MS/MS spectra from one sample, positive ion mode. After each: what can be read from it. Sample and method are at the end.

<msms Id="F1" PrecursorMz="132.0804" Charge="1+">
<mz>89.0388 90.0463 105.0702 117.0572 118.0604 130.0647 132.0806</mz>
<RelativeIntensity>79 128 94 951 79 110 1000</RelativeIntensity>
<ann>"C7H5+ (C2H5N lost)" "C7H6+•" "C8H9+ (HCN lost)" "C8H7N+•" "" "" "precursor"</ann>
</msms>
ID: Ion formula C9H10N+; adduct and structure open. Likely class: Indoles and derivatives. Estimated probability 1.00. Observed at 6.0 min.

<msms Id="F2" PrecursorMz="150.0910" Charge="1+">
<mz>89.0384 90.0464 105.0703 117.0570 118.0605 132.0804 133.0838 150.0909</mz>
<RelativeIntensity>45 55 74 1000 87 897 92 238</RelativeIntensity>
<ann>"C7H5+ (C2H7NO lost)" "" "C8H9+ (CH3NO lost)" "C8H7N+•" "" "C9H10N+ (H2O lost)" "" "precursor"</ann>
</msms>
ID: Likely formula C9H11NO ([M+H]+, ion C9H12NO+). Estimated probability 1.00. Observed at 5.9 min.
Structure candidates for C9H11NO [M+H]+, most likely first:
37% Cathinone, CC(N)C(=O)c1ccccc1
5% 2-amino-1-(4-methylphenyl)ethanone, Cc1ccc(C(=O)CN)cc1
4% 2-(methylamino)-1-phenylethanone, CNCC(=O)c1ccccc1
54% other

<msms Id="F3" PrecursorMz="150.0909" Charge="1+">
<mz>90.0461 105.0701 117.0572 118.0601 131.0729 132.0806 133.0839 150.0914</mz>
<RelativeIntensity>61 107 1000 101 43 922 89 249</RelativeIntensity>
<ann>"" "C8H9+ (CH3NO lost)" "C8H7N+•" "" "" "C9H10N+ (H2O lost)" "" "precursor"</ann>
</msms>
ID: Likely formula C9H11NO ([M+H]+, ion C9H12NO+). Estimated probability 1.00. Observed at 6.0 min.
Structure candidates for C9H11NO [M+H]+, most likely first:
37% Cathinone, CC(N)C(=O)c1ccccc1
5% 2-amino-1-(4-methylphenyl)ethanone, Cc1ccc(C(=O)CN)cc1
4% 2-(methylamino)-1-phenylethanone, CNCC(=O)c1ccccc1
54% other

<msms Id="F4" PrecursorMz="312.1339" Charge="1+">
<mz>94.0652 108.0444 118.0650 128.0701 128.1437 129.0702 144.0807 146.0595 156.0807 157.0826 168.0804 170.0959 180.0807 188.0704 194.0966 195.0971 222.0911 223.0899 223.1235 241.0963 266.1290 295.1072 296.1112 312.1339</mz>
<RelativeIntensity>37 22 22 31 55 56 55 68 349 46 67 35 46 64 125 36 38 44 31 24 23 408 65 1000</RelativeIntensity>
<ann>"C6H8N+" "C6H6NO+" "C8H8N+ (C9H10N2O3 lost)" "C6H10NO2+ (C11H8N2O lost)" "" "C10H9+ (C7H9N3O3 lost)" "C10H10N+ (C7H8N2O3 lost)" "C9H8NO+ (C8H10N2O2 lost)" "C11H10N+ (C6H8N2O3 lost)" "" "C12H10N+ (C5H8N2O3 lost)" "C12H12N+ (C5H6N2O3 lost)" "C13H10N+ (C4H8N2O3 lost)" "C11H10NO2+ (C6H8N2O lost)" "C14H12N+ (C3H6N2O3 lost)" "" "C15H12NO+ (C2H6N2O2 lost)" "" "C15H15N2+ (C2H3NO3 lost)" "C14H13N2O2+ (C3H5NO lost)" "C16H16N3O+ (CH2O2 lost)" "C17H15N2O3+ (NH3 lost)" "" "precursor"</ann>
</msms>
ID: Ion formula C17H18N3O3+; adduct and structure open. Estimated probability 0.99. Observed at 6.1 min.

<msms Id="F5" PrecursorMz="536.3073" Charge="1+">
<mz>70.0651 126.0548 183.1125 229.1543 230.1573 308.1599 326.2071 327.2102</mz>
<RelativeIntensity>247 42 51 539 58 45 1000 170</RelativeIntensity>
<ann>"C4H8N+" "C6H8NO2+" "C9H15N2O2+" "C11H21N2O3+" "" "C15H22N3O4+" "C16H28N3O4+" ""</ann>
</msms>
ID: Likely formula C26H41N5O7 ([M+H]+, ion C26H42N5O7+). Estimated probability 0.99. Observed at 5.9 min.
Structure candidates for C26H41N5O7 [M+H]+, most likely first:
8% CC(C)CC(NC(=O)C1CCCN1C(=O)C1CCCN1C(=O)C(NC(=O)C1CCC(=O)N1)C(C)C)C(=O)O (in silico)
5% CCC(C)C(NC(=O)C1CCCN1C(=O)C1CCCN1C(=O)C(NC(=O)C1CCC(=O)N1)C(C)C)C(=O)O (in silico)
87% other

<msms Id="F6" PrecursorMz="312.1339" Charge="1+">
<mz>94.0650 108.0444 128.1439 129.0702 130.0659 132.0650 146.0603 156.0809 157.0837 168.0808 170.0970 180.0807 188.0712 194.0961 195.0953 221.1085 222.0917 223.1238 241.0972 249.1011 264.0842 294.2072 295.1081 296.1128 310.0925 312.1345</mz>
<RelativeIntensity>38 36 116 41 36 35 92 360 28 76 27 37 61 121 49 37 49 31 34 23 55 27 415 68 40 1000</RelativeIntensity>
<ann>"C6H8N+" "C6H6NO+" "" "C10H9+ (C7H9N3O3 lost)" "C9H8N+ (C8H10N2O3 lost)" "C5H10NO3+ (C12H8N2 lost)" "C9H8NO+ (C8H10N2O2 lost)" "C11H10N+ (C6H8N2O3 lost)" "" "C12H10N+ (C5H8N2O3 lost)" "C12H12N+ (C5H6N2O3 lost)" "C13H10N+ (C4H8N2O3 lost)" "C11H10NO2+ (C6H8N2O lost)" "C14H12N+ (C3H6N2O3 lost)" "" "" "C15H12NO+ (C2H6N2O2 lost)" "C15H15N2+ (C2H3NO3 lost)" "C14H13N2O2+ (C3H5NO lost)" "C16H13N2O+ (CH5NO2 lost)" "" "" "C17H15N2O3+ (NH3 lost)" "" "" "precursor"</ann>
</msms>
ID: Ion formula C17H18N3O3+; adduct and structure open. Estimated probability 0.99. Observed at 6.0 min.

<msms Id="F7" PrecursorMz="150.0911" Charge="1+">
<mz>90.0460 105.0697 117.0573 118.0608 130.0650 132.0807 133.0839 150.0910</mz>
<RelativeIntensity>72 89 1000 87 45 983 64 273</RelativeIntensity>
<ann>"" "C8H9+ (CH3NO lost)" "C8H7N+•" "" "" "C9H10N+ (H2O lost)" "" "precursor"</ann>
</msms>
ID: Likely formula C9H11NO ([M+H]+, ion C9H12NO+). Estimated probability 1.00. Observed at 5.9 min.
Structure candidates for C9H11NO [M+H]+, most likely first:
37% Cathinone, CC(N)C(=O)c1ccccc1
5% 2-amino-1-(4-methylphenyl)ethanone, Cc1ccc(C(=O)CN)cc1
4% 2-(methylamino)-1-phenylethanone, CNCC(=O)c1ccccc1
54% other

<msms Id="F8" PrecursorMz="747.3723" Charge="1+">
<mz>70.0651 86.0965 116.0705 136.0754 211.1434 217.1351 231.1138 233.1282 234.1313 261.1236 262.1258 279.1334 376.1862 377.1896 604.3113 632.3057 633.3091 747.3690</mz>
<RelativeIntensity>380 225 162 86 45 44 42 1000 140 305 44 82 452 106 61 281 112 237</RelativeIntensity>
<ann>"C4H8N+" "C5H12N+" "C5H10NO2+" "C8H10NO+" "C11H19N2O2+" "" "C13H15N2O2+" "C13H17N2O2+" "" "C14H17N2O3+" "" "C14H19N2O4+" "C19H26N3O5+" "" "C33H42N5O6+ (C6H9NO3 lost)" "C34H42N5O7+ (C5H9NO2 lost)" "" "precursor"</ann>
</msms>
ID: Likely formula C39H50N6O9 ([M+H]+, ion C39H51N6O9+). Estimated probability 0.99. Observed at 5.9 min.
Structure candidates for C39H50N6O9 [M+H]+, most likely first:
16% CC(C)CC(NC(=O)C(Cc1ccccc1)NC(=O)C1CCC(=O)N1)C(=O)N1CCCC1C(=O)NC(Cc1ccc(O)cc1)C(=O)N1CCCC1C(=O)O (in silico)
84% other

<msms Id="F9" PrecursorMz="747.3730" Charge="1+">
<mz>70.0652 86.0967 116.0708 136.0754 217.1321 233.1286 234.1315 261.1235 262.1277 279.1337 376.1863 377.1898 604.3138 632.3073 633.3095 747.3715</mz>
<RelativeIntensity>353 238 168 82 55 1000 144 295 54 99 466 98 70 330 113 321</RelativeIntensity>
<ann>"C4H8N+" "C5H12N+" "C5H10NO2+" "C8H10NO+" "" "C13H17N2O2+" "" "C14H17N2O3+" "" "C14H19N2O4+" "C19H26N3O5+" "" "C33H42N5O6+ (C6H9NO3 lost)" "C34H42N5O7+ (C5H9NO2 lost)" "" "precursor"</ann>
</msms>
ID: Likely formula C39H50N6O9 ([M+H]+, ion C39H51N6O9+). Estimated probability 0.99. Observed at 5.9 min.
Structure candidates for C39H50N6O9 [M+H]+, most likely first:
16% CC(C)CC(NC(=O)C(Cc1ccccc1)NC(=O)C1CCC(=O)N1)C(=O)N1CCCC1C(=O)NC(Cc1ccc(O)cc1)C(=O)N1CCCC1C(=O)O (in silico)
84% other

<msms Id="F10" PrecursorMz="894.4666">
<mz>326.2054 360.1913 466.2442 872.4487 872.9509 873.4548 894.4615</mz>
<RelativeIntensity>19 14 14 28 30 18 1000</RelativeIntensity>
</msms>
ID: Unknown. Observed at 5.9 min.

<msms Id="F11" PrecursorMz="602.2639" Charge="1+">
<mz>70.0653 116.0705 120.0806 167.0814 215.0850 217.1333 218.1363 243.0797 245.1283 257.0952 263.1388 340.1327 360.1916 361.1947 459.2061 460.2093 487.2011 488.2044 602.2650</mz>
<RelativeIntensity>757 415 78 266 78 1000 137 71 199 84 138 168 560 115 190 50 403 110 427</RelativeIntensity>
<ann>"C4H8N+" "C5H10NO2+" "C8H10N+" "C8H11N2O2+" "" "C13H17N2O+" "" "" "C14H17N2O2+" "" "C14H19N2O3+" "C15H22N3O4S+" "" "" "C23H31N4O4S+ (C6H9NO3 lost)" "" "C24H31N4O5S+ (C5H9NO2 lost)" "" "precursor"</ann>
</msms>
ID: Likely formula C29H39N5O7S ([M+H]+, ion C29H40N5O7S+). Likely class: Polypeptides. Estimated probability 0.98. Observed at 5.9 min.
Structure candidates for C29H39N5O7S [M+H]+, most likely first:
17% CSCCC(NC(=O)C1CCC(=O)N1)C(=O)N1CCCC1C(=O)NC(Cc1ccccc1)C(=O)N1CCCC1C(=O)O (in silico)
83% other

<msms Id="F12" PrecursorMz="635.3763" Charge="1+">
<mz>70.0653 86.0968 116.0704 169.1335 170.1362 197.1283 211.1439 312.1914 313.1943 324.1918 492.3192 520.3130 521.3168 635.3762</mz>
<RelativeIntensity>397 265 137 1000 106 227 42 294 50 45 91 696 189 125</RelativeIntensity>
<ann>"C4H8N+" "C5H12N+" "C5H10NO2+" "C9H17N2O+" "" "C10H17N2O2+" "C11H19N2O2+" "C15H26N3O4+" "" "C16H26N3O4+" "C25H42N5O5+ (C6H9NO3 lost)" "C26H42N5O6+ (C5H9NO2 lost)" "" "precursor"</ann>
</msms>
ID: Likely formula C31H50N6O8 ([M+H]+, ion C31H51N6O8+). Estimated probability 1.00. Observed at 5.7 min.

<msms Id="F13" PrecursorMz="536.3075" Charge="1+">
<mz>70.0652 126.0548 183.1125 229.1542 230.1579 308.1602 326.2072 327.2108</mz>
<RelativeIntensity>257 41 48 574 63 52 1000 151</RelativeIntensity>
<ann>"C4H8N+" "C6H8NO2+" "C9H15N2O2+" "C11H21N2O3+" "" "C15H22N3O4+" "C16H28N3O4+" ""</ann>
</msms>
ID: Likely formula C26H41N5O7 ([M+H]+, ion C26H42N5O7+). Estimated probability 0.99. Observed at 5.8 min.
Structure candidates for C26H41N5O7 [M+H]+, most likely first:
8% CC(C)CC(NC(=O)C1CCCN1C(=O)C1CCCN1C(=O)C(NC(=O)C1CCC(=O)N1)C(C)C)C(=O)O (in silico)
5% CCC(C)C(NC(=O)C1CCCN1C(=O)C1CCCN1C(=O)C(NC(=O)C1CCC(=O)N1)C(C)C)C(=O)O (in silico)
87% other

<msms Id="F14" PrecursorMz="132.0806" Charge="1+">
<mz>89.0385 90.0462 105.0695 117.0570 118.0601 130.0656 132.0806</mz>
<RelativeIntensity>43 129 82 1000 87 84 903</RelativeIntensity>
<ann>"C7H5+ (C2H5N lost)" "C7H6+•" "C8H9+ (HCN lost)" "C8H7N+•" "" "" "precursor"</ann>
</msms>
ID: Ion formula C9H10N+; adduct and structure open. Estimated probability 1.00. Observed at 5.9 min.

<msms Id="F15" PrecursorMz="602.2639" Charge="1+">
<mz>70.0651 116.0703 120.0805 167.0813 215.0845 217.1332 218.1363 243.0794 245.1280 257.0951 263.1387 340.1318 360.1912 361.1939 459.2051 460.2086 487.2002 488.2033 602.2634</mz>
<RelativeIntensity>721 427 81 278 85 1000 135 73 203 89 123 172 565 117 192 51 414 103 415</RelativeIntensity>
<ann>"C4H8N+" "C5H10NO2+" "C8H10N+" "C8H11N2O2+" "C9H15N2O2S+" "C13H17N2O+" "" "" "C14H17N2O2+" "" "C14H19N2O3+" "C15H22N3O4S+" "" "" "C23H31N4O4S+ (C6H9NO3 lost)" "" "C24H31N4O5S+ (C5H9NO2 lost)" "" "precursor"</ann>
</msms>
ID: Likely formula C29H39N5O7S ([M+H]+, ion C29H40N5O7S+). Likely class: Polypeptides. Estimated probability 0.98. Observed at 5.8 min.
Structure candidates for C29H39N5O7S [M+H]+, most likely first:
17% CSCCC(NC(=O)C1CCC(=O)N1)C(=O)N1CCCC1C(=O)NC(Cc1ccccc1)C(=O)N1CCCC1C(=O)O (in silico)
83% other

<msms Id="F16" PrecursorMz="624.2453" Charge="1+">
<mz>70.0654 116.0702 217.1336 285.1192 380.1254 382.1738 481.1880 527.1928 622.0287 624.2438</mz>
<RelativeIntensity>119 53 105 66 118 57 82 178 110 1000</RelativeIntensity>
<ann>"C4H8N+" "C5H10NO2+" "C13H17N2O+" "C11H17N4O5+" "" "" "C23H30N4NaO4S+ (C6H9NO3 lost)" "C24H32N4NaO6S+ (C5H7NO lost)" "" "precursor"</ann>
</msms>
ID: Likely formula C29H39N5O7S ([M+Na]+, ion C29H39N5NaO7S+). Another ion of the same compound would help confirm this. Estimated probability 0.92. Observed at 5.8 min.

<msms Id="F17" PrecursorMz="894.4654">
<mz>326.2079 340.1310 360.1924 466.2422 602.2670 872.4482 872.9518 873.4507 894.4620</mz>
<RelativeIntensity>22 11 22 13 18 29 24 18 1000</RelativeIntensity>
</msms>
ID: Not annotated. Observed at 5.9 min.

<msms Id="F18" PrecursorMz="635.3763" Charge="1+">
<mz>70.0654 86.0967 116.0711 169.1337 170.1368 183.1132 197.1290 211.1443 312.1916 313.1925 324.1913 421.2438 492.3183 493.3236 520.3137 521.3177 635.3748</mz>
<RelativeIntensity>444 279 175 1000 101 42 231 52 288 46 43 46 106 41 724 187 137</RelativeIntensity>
<ann>"C4H8N+" "C5H12N+" "C5H10NO2+" "C9H17N2O+" "" "C9H15N2O2+" "C10H17N2O2+" "C11H19N2O2+" "C15H26N3O4+" "" "C16H26N3O4+" "C21H33N4O5+" "C25H42N5O5+ (C6H9NO3 lost)" "" "C26H42N5O6+ (C5H9NO2 lost)" "" "precursor"</ann>
</msms>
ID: Likely formula C31H50N6O8 ([M+H]+, ion C31H51N6O8+). Estimated probability 1.00. Observed at 5.7 min.

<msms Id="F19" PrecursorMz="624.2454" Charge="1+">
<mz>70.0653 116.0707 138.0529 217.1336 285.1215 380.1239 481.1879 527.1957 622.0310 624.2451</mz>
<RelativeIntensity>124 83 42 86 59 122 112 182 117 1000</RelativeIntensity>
<ann>"C4H8N+" "C5H10NO2+" "C5H9NNaO2+" "C13H17N2O+" "" "" "C23H30N4NaO4S+ (C6H9NO3 lost)" "" "" "precursor"</ann>
</msms>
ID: Likely formula C29H39N5O7S ([M+Na]+, ion C29H39N5NaO7S+). Another ion of the same compound would help confirm this. Estimated probability 0.91. Observed at 5.7 min.

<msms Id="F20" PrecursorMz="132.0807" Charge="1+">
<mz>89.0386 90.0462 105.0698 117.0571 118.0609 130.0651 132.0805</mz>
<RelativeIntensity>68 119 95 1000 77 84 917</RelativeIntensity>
<ann>"C7H5+ (C2H5N lost)" "C7H6+•" "C8H9+ (HCN lost)" "C8H7N+•" "" "" "precursor"</ann>
</msms>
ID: Ion formula C9H10N+; adduct and structure open. Likely class: Indoles and derivatives. Estimated probability 1.00. Observed at 6.0 min.

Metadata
Sample origin: Burkholderia
MS platform: impact
Sample metadata: strain: Burkholderia multivorans CF-1; medium: LB; time: 48 h; extract: solid-phase extraction
Dataset: Burkholderia trimethoprim LB
